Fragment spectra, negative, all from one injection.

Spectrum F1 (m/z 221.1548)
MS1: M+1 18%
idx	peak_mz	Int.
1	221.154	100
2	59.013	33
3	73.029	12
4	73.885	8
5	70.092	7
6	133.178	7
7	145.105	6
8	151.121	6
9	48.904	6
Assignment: C14H21O2-; most likely C14H22O2 as [M-H]-. No structure assigned. Eluted at 5.4 min. Collision energy 35.
Peak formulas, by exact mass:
- 59.013 C2H3O2-
- 73.029 C3H5O2-
- 221.154 precursor

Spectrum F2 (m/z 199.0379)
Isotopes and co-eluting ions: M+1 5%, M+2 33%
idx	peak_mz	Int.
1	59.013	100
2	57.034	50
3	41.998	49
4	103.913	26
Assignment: C6H12ClO5-; most likely C6H12O5 as [M+Cl]-. No structure assigned. This ion alone may not settle the call. Eluted at 5.4 min. Collision energy 35.
Peak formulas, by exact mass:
- 57.034 C3H5O-
- 59.013 C2H3O2-

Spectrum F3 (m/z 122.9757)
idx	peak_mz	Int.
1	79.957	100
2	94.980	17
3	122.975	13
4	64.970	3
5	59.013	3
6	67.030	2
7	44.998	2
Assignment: C2H3O4S-; most likely C2H4O4S as [M-H]-. No structure assigned. Class: Organic sulfonic acids and derivatives. Eluted at 5.4 min. Collision energy 35.
Structure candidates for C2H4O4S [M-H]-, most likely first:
- Sulfoacetaldehyde, O=CCS(=O)(=O)O, p=0.48
- oxirane-2-sulfonic acid, O=S(=O)(O)C1CO1, p=0.04
- something else, p=0.48
Peak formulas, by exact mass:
- 94.980 CH3O3S- (loss of CO)
- 122.975 precursor

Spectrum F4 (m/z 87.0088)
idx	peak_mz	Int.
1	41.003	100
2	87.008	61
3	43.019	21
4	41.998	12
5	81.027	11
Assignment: Composition C3H3O3-; not identified further. Eluted at 5.5 min. Collision energy 35.
Peak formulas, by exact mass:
- 41.003 C2HO- (loss of CH2O2)
- 43.019 C2H3O- (loss of CO2)
- 87.008 precursor

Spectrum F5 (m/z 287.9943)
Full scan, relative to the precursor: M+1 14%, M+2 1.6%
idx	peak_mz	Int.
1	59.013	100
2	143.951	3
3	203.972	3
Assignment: No confident match or formula. Eluted at 5.5 min. Collision energy 35.

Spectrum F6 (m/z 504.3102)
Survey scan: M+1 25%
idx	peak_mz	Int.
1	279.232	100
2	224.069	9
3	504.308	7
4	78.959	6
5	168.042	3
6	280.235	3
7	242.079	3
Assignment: C25H47NO7P-; most likely C25H48NO7P as [M-H]-. No structure assigned. Eluted at 5.4 min. Collision energy 35.
Structure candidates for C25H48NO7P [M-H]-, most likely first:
- CCCCCC=CCC=CCCCCCCCC(=O)OCC(O)COP(=O)(O)OCCN(C)C (in silico), p=0.13
- CCCCCC=CCC=CCCCCCCCC(=O)OC(CO)COP(=O)(O)OCCN(C)C, p=0.13
- something else, p=0.74
Peak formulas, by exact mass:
- 78.959 O3P-
- 224.069 C7H15NO5P-
- 279.232 C18H31O2-
- 504.308 precursor

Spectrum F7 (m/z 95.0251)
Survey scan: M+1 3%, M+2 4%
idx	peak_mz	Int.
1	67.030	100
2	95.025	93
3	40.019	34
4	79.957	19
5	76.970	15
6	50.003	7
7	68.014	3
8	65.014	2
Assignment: C4H3N2O-; most likely C4H4N2O as [M-H]-. No structure assigned. Eluted at 5.4 min. Collision energy 35.
Structure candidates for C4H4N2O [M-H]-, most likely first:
- 1H-imidazole-5-carbaldehyde, O=Cc1cnc[nH]1, p=0.24
- 2-Hydroxypyrazine, O=c1cncc[nH]1, p=0.03
- something else, p=0.73
Peak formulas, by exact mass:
- 40.019 C2H2N- (loss of C2HNO)
- 50.003 C3N- (loss of CH3NO)
- 67.030 C3H3N2- (loss of CO)
- 95.025 precursor

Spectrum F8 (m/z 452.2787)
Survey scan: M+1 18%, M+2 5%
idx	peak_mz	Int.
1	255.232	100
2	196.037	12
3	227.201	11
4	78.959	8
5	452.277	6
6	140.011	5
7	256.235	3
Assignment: Level 3: LPE 16:0 | C21H44NO7P | [M-H]-. Branching and the place of the chain on the backbone are not determined. Eluted at 5.4 min. Collision energy 35.
Peak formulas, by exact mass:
- 78.959 O3P-
- 140.011 C2H7NO4P-
- 196.037 C5H11NO5P-
- 227.201 C14H27O2-
- 255.232 C16H31O2-
- 452.277 precursor

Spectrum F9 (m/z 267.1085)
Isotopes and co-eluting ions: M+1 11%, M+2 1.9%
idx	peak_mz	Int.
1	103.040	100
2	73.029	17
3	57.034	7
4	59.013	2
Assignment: Composition C10H19O8-; not identified further. Eluted at 5.4 min. Collision energy 35.
Structure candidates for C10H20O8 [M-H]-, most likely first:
- CCC(O)C(=O)OCC(O)C(O)C(O)C(O)CO (in silico), p=0.14
- CC(O)CC(=O)OCC(O)C(O)C(O)C(O)CO, p=0.05
- CC(C)(O)C(=O)OCC(O)C(O)C(O)C(O)CO (in silico), p=0.04
- something else, p=0.77
Peak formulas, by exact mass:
- 57.034 C3H5O-
- 73.029 C3H5O2-
- 103.040 C4H7O3-

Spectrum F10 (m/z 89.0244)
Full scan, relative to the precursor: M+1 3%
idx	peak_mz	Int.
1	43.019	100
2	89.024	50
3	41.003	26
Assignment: Composition C3H5O3-; not identified further. Possibly formed in the source. Eluted at 5.4 min. Collision energy 35.
Peak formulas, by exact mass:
- 41.003 C2HO- (loss of CH4O2)
- 43.019 C2H3O- (loss of CH2O2)
- 89.024 precursor

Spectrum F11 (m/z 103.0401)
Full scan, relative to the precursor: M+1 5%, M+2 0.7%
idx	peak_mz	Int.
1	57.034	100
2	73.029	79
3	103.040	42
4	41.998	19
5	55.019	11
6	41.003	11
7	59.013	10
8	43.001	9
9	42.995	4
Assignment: Composition C4H7O3-; not identified further. Eluted at 5.3 min. Collision energy 35.
Peak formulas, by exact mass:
- 41.003 C2HO- (loss of C2H6O2)
- 55.019 C3H3O- (loss of CH4O2)
- 57.034 C3H5O- (loss of CH2O2)
- 59.013 C2H3O2- (loss of C2H4O)
- 73.029 C3H5O2- (loss of CH2O)
- 103.040 precursor

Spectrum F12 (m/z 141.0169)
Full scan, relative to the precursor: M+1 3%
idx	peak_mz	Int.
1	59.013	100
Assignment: Composition C4H6NaO4-; not identified further. This ion alone may not settle the call. Eluted at 5.4 min. Collision energy 35.
Peak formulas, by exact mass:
- 59.013 C2H3O2- (loss of C2H3NaO2)

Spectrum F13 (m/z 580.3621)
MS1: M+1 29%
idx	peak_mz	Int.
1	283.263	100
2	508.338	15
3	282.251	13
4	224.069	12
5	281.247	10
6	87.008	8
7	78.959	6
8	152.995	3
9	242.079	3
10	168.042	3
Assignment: Composition C28H55NO9P-; not identified further. Class: Glycerophospholipids. Eluted at 5.5 min. Collision energy 35.
Peak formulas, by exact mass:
- 78.959 O3P-
- 87.008 C3H3O3-
- 224.069 C7H15NO5P-
- 281.247 C18H33O2-
- 283.263 C18H35O2-
- 508.338 C25H51NO7P- (loss of C3H4O2)

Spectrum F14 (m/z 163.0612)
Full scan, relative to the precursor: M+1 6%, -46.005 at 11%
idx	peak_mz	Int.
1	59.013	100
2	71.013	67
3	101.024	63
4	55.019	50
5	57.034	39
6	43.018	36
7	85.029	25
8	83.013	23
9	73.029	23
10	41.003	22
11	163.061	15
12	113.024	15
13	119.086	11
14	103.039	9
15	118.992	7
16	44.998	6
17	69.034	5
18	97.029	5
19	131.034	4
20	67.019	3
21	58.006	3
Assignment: Composition C6H11O5-; not identified further. Class: Organooxygen compounds. Eluted at 5.5 min. Collision energy 35.
Peak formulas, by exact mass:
- 41.003 C2HO-
- 43.018 C2H3O-
- 44.998 CHO2-
- 55.019 C3H3O-
- 57.034 C3H5O-
- 59.013 C2H3O2-
- 69.034 C4H5O- (loss of C2H6O4)
- 71.013 C3H3O2- (loss of C3H8O3)
- 73.029 C3H5O2- (loss of C3H6O3)
- 83.013 C4H3O2- (loss of C2H8O3)
- 85.029 C4H5O2- (loss of C2H6O3)
- 97.029 C5H5O2- (loss of CH6O3)
- 101.024 C4H5O3- (loss of C2H6O2)
- 103.039 C4H7O3- (loss of C2H4O2)
- 113.024 C5H5O3- (loss of CH6O2)
- 131.034 C5H7O4- (loss of CH4O)
- 163.061 precursor

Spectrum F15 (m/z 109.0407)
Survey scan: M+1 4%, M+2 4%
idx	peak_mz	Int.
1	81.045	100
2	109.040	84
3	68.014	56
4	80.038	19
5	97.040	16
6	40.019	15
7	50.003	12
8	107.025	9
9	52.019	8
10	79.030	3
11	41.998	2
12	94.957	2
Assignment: Composition C5H5N2O-; not identified further. Class: Azoles. Eluted at 5.5 min. Collision energy 35.
Peak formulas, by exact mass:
- 40.019 C2H2N- (loss of C3H3NO)
- 50.003 C3N- (loss of C2H5NO)
- 52.019 C3H2N- (loss of C2H3NO)
- 68.014 C3H2NO- (loss of C2H3N)
- 80.038 C4H4N2-•
- 81.045 C4H5N2- (loss of CO)
- 109.040 precursor

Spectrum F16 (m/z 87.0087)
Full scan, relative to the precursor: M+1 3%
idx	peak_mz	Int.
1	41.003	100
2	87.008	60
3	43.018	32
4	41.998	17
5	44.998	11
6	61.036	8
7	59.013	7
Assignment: Composition C3H3O3-; not identified further. Eluted at 5.4 min. Collision energy 35.
Peak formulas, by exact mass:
- 41.003 C2HO- (loss of CH2O2)
- 43.018 C2H3O- (loss of CO2)
- 44.998 CHO2- (loss of C2H2O)
- 59.013 C2H3O2- (loss of CO)
- 87.008 precursor

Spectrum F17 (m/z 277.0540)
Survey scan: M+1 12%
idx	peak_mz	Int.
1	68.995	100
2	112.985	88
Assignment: C8H12F3O7-; most likely C6H12O5 as [M+CF3COO]-. No structure assigned. This ion alone may not settle the call. Eluted at 5.4 min. Collision energy 35.
Peak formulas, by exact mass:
- 68.995 CF3-
- 112.985 C2F3O2-

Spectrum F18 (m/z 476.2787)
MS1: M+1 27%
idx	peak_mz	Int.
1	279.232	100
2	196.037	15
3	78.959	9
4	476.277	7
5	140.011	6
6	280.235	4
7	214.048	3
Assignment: [M-H]- of LPE 18:2, C23H44NO7P (rule-based lipid annotation). Double-bond position and branching are not determined. Eluted at 5.4 min. Collision energy 35.
Peak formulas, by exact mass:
- 78.959 O3P-
- 140.011 C2H7NO4P-
- 196.037 C5H11NO5P-
- 279.232 C18H31O2-
- 476.277 precursor

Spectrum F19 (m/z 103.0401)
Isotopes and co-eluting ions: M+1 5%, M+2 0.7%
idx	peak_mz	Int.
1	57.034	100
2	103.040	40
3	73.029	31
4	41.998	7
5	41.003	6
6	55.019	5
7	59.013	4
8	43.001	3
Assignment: Composition C4H7O3-; not identified further. Eluted at 5.4 min. Collision energy 35.
Peak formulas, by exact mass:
- 41.003 C2HO- (loss of C2H6O2)
- 55.019 C3H3O- (loss of CH4O2)
- 57.034 C3H5O- (loss of CH2O2)
- 73.029 C3H5O2- (loss of CH2O)
- 103.040 precursor

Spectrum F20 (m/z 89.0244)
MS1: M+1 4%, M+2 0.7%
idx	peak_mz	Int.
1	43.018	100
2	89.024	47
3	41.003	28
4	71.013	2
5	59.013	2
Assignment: Composition C3H5O3-; not identified further. Possibly formed in the source. Eluted at 5.4 min. Collision energy 35.
Peak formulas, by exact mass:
- 41.003 C2HO- (loss of CH4O2)
- 43.018 C2H3O- (loss of CH2O2)
- 89.024 precursor

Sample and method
Organism: Homo sapiens
MS platform: Thermo Orbitrap Fusion Lumos Tribrid
Sample metadata: method: HILIC negative; treatment: CD19 CAR T cell therapy; time: day 28 after CAR T infusion; material: bone marrow serum; clinical group: leukemia, long-term responder to CD19 CAR T therapy; sample source: Bone marrow serum
Dataset: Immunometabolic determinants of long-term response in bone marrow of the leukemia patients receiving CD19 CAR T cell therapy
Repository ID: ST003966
